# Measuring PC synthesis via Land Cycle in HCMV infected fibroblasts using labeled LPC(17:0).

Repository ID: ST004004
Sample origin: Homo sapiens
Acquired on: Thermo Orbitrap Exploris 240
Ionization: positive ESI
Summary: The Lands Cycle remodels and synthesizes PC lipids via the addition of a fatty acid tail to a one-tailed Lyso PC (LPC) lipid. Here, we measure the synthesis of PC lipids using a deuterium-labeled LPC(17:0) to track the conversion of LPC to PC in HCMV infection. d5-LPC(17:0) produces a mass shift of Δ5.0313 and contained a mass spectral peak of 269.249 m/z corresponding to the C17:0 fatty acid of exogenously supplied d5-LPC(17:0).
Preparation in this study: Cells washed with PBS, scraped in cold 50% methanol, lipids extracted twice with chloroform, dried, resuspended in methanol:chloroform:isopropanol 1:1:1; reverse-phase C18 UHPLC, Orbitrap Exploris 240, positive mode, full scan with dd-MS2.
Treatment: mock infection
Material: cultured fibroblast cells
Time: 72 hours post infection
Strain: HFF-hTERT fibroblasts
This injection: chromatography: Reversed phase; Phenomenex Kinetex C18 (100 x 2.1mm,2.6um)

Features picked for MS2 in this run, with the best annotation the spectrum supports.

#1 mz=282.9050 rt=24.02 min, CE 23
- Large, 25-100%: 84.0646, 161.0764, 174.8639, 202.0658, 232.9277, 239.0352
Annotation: No annotation.

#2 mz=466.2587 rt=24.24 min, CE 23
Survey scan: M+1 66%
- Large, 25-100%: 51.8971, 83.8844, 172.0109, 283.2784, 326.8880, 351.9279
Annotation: Not annotated.

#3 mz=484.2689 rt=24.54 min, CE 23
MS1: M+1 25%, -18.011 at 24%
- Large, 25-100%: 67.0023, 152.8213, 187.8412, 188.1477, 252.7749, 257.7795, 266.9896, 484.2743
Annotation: No annotation.

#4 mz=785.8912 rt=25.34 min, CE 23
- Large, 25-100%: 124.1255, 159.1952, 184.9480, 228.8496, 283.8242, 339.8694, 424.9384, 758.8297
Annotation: No confident match or formula.

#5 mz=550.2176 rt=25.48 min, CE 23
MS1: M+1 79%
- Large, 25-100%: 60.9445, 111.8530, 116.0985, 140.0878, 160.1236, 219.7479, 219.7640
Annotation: Not annotated.

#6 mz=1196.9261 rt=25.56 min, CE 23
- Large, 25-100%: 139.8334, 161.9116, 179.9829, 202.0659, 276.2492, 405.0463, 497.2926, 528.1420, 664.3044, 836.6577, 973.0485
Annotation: Not annotated.

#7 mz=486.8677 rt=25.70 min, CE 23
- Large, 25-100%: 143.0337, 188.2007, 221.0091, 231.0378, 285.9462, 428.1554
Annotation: No annotation.

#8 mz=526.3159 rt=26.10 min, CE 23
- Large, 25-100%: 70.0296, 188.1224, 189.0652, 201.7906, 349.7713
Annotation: Not annotated.

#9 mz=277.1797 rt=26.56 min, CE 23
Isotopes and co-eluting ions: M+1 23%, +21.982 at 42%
- Large, 25-100%: 277.1799 [C17H25O3+ precursor]
- Small, 0-25%: 96.9116, 196.1539, 221.1179 [C13H17O3+ (C4H8 lost)], 232.1581, 235.1696 [C15H23O2+ (C2H2O lost)]
Annotation: Composition C17H25O3+; not identified further.

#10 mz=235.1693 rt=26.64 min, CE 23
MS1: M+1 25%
- Large, 25-100%: 235.1692 [C15H23O2+ precursor]
- Small, 0-25%: 135.0808 [C9H11O+ (C6H12O lost)], 179.1064 [C11H15O2+ (C4H8 lost)], 184.1562
Annotation: Composition C15H23O2+; not identified further.

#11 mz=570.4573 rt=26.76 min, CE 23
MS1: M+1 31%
- Large, 25-100%: 89.0597 [C4H9O2+], 133.0859 [C6H13O3+], 177.1124 [C8H17O4+], 371.2273 [C16H35O9+ (C13H29N lost)]
- Small, 0-25%: 86.0629, 149.0509, 202.0657, 206.9149, 228.9553, 246.7450, 283.1740 [C12H27O7+], 365.7346, 406.3135
Annotation: Likely formula C29H60O9 ([M+NH4]+, ion C29H64NO9+).
Chance of each structure for C29H60O9 [M+NH4]+: CCCCCCCCCCCC(C)OCCOCCOCCOCCOCCOCCOCCOCCO: 23%; CCCCCCCCCCCCCOCCOCCOCCOCCOCCOCCOCCOCCO: 6%; CCCCCCC(CCCCCC)OCCOCCOCCOCCOCCOCCOCCOCCO (in silico): 3%; something else: 68%

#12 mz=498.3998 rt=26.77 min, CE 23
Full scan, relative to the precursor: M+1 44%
- Large, 25-100%: 58.9220, 89.0598 [C4H9O2+], 133.0858 [C6H13O3+], 177.1124 [C8H17O4+], 327.2022 [C14H31O8+ (C11H25N lost)], 481.3739 [C25H53O8+ (NH3 lost)]
- Small, 0-25%: 53.9544, 167.9884, 302.1794, 480.3673
Annotation: Likely formula C25H52O8 ([M+NH4]+, ion C25H56NO8+). Likely class: Organooxygen compounds.
Chance of each structure for C25H52O8 [M+NH4]+: CCCCCCCCCCCOCCOCCOCCOCCOCCOCCOCCO: 51%; something else: 49%

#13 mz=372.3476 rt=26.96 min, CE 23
- Large, 25-100%: 116.1072 [C6H14NO+], 134.1176 [C6H16NO2+], 354.3362 [C22H44NO2+ (H2O lost)], 372.3474 [C22H46NO3+ precursor]
- Small, 0-25%: 281.0790, 339.9724
Annotation: Composition C22H46NO3+; not identified further. Likely class: Fatty Acyls.
Chance of each structure for C22H45NO3 [M+H]+: N,N-bis(2-hydroxypropyl)hexadecanamide, CCCCCCCCCCCCCCCC(=O)N(CC(C)O)CC(C)O: 14%; N-(3,3-dihydroxypropyl)-N-propylhexadecanamide, CCCCCCCCCCCCCCCC(=O)N(CCC)CCC(O)O: 4%; N,N-bis(3-hydroxypropyl)hexadecanamide, CCCCCCCCCCCCCCCC(=O)N(CCCO)CCCO: 3%; something else: 79%

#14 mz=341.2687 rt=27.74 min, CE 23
- Large, 25-100%: 341.2684 [C20H37O4+ precursor]
- Small, 0-25%: 57.0699 [C4H9+], 61.9706, 71.0854 [C5H11+], 81.0699 [C6H9+], 98.0929, 99.0803 [C6H11O+], 125.0964 [C8H13O+], 127.1115 [C8H15O+], 165.0884, 173.0959 [C12H13O+ (C8H24O3 lost)], 180.7837, 209.1173
Annotation: Composition C20H37O4+; not identified further.
